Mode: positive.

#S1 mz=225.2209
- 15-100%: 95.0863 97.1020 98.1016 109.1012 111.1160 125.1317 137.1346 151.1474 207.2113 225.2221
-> Composition C15H29O+; not identified further. Elutes at 7.3 min.
Annotated peaks: 95.0863: C7H11+; 97.1020: C7H13+; 109.1012: C8H13+; 111.1160: C8H15+; 125.1317: C9H17+; 151.1474: C11H19+; 207.2113: C15H27+; 225.2221: C15H29O+ precursor

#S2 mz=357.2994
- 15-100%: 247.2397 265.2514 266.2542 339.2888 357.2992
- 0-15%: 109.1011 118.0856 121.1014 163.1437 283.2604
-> C21H41O4+; most likely C21H40O4 as [M+H]+. No structure assigned. Likely class: Glycerolipids. Elutes at 7.4 min.
Annotated peaks: 109.1011: C8H13+; 121.1014: C9H13+; 247.2397: C18H31+; 265.2514: C18H33O+; 283.2604: C18H35O2+; 339.2888: C21H39O3+; 357.2992: C21H41O4+ precursor

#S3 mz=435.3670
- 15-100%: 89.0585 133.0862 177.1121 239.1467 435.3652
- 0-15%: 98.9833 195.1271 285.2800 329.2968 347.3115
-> Composition C24H51O6+; not identified further. Elutes at 7.4 min.
Annotated peaks: 239.1467: C10H23O6+; 285.2800: C18H37O2+; 435.3652: C24H51O6+ precursor

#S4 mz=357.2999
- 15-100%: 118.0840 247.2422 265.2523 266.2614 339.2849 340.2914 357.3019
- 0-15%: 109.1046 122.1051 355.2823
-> C21H41O4+; most likely C21H40O4 as [M+H]+. No structure assigned. Elutes at 7.4 min.
Annotated peaks: 247.2422: C18H31+; 265.2523: C18H33O+; 357.3019: C21H41O4+ precursor

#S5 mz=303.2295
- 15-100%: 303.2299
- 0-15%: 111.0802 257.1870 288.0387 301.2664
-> Composition C18H32NaO2+; not identified further. This ion alone may not settle the call. Elutes at 7.5 min.
Annotated peaks: 111.0802: C7H11O+; 257.1870: C16H26NaO+; 303.2299: C18H32NaO2+ precursor

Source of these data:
Species: Homo sapiens
Acquired on: maXis
Preparation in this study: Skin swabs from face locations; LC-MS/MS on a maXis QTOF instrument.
Material: facial skin swab
Time: day 1, 24 hours after first use
Treatment: Colgate facial cleanser
Study: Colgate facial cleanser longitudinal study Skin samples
Keywords: Facial cleanser, skin, temporal
